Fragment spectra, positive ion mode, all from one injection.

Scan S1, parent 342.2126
80.0497   8
87.0442   6 (C4H7O2+)
89.0598   7 (C4H9O2+)
98.0601   6
99.0441   6 (C5H7O2+)
103.0390   28 (C4H7O3+)
103.0754   7 (C5H11O2+)
113.0598   21 (C6H9O2+)
117.0547   100 (C5H9O3+)
159.0806   3
161.0811   8 (C7H13O4+)
208.1191   4
250.1298   7
261.1125   6
267.1441   3
279.1230   4
282.1338   7
289.1076   5
307.1183   10
325.1308   7
Identity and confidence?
Ion C14H32NO8+, likely [M+NH4]+ of C14H28O8; structure open. Likely class: Carboxylic acids and derivatives. tR 3.8 min.
Chance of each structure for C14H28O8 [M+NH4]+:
COCCOCCOCCOCCOCCOCC(=O)OC, p=0.27
something else, p=0.73

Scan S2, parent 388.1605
201.0908   20 (C13H13O2+)
215.1070   21 (C14H15O2+)
219.1016   25 (C13H15O3+)
229.0865   24 (C14H13O3+)
243.1018   23 (C15H15O3+)
247.0967   34 (C14H15O4+)
261.1122   37 (C15H17O4+)
275.0915   28 (C15H15O5+)
279.1227   22 (C15H19O5+)
289.1072   52 (C16H17O5+ (loss of CH9NO4))
289.1433   23
293.1020   33 (C15H17O6+ (loss of C2H9NO3))
307.1177   73 (C16H19O6+ (loss of CH7NO3))
311.1126   21 (C15H19O7+ (loss of C2H7NO2))
317.1020   31 (C17H17O6+ (loss of H9NO3))
317.1384   30
325.1282   47 (C16H21O7+ (loss of CH5NO2))
335.1126   78 (C17H19O7+ (loss of 2 H2O + NH3))
335.1497   38
353.1233   100 (C17H21O8+ (loss of H2O + NH3))
353.1602   33
371.1319   44
Identity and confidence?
Ion C17H26NO9+, likely [M+NH4]+ of C17H22O9; structure open. Likely class: Prenol lipids. tR 3.8 min.

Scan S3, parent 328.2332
87.0442   6 (C4H7O2+)
89.0599   100 (C4H9O2+)
103.0755   8 (C5H11O2+)
133.0860   43 (C6H13O3+)
147.1017   8 (C7H15O3+)
177.1125   19 (C8H17O4+)
195.1227   11 (C8H19O5+)
203.1068   5
219.1020   4
229.1226   4
247.0968   10
247.1331   7
253.1647   7 (C11H25O6+ (loss of C3H9NO))
265.1074   10
275.0918   7
275.1279   9
293.1026   17
293.1388   12
310.1290   9
311.1130   16
311.1499   10
311.2066   23 (C14H31O7+ (loss of NH3))
What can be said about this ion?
Ion C14H34NO7+, likely [M+NH4]+ of C14H30O7; structure open. Likely class: Organooxygen compounds. tR 3.8 min.
Chance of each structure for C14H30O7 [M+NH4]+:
OCCCOCCOCCOCCOCCOCCCO, p=0.10
OCCCOCCCOCCOCCOCCOCCO (in silico), p=0.05
CC(O)COC(C)COCCOCCOCCOCCO (in silico), p=0.04
something else, p=0.81

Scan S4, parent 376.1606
189.0909   24 (C12H13O2+)
207.1013   23 (C12H15O3+)
217.0862   30 (C13H13O3+)
221.0809   25
231.1011   24 (C14H15O3+)
235.0967   38 (C13H15O4+)
249.1124   41 (C14H17O4+)
263.0917   41 (C14H15O5+)
267.1219   24
277.1072   61 (C15H17O5+ (loss of CH9NO4))
281.1022   47 (C14H17O6+ (loss of C2H9NO3))
291.0865   23 (C15H15O6+ (loss of CH11NO3))
295.1177   79 (C15H19O6+ (loss of CH7NO3))
299.1121   23 (C14H19O7+ (loss of C2H7NO2))
305.1020   43 (C16H17O6+ (loss of H9NO3))
305.1384   23
309.0969   31 (C15H17O7+ (loss of CH9NO2))
313.1274   47
323.1127   92 (C16H19O7+ (loss of 2 H2O + NH3))
323.1489   25
341.1230   100 (C16H21O8+ (loss of H2O + NH3))
359.1274   29
Identity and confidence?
Ion C16H26NO9+, likely [M+NH4]+ of C16H22O9; structure open. tR 3.8 min.

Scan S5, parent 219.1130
132.0808   5 (C9H10N+ (loss of C3H5NO2))
159.0918   75 (C10H11N2+ (loss of C2H4O2))
160.0758   100 (C10H10NO+ (loss of C2H5NO))
177.1023   43 (C10H13N2O+ (loss of C2H2O))
201.1024   19 (C12H13N2O+ (loss of H2O))
219.1134   19 (C12H15N2O2+ (precursor))
Identity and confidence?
Ion C12H15N2O2+, likely [M+H]+ of C12H14N2O2; structure open. Likely class: Indoles and derivatives. tR 3.8 min.
Chance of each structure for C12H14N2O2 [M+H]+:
N-Acetylserotonin, CC(=O)NCCc1c[nH]c2ccc(O)cc12, p=0.11
3a-acetoxyl-1,2,3,3a,8,8a-hexahydropyrrolo-[2,3-b]indol, CC(=O)OC12CCNC1Nc1ccccc12, p=0.03
something else, p=0.86

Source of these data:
Source given for the study: Ocean Environmental Samples
Acquired on: Q Exactive
Run details: method: Q Exactive
Dataset: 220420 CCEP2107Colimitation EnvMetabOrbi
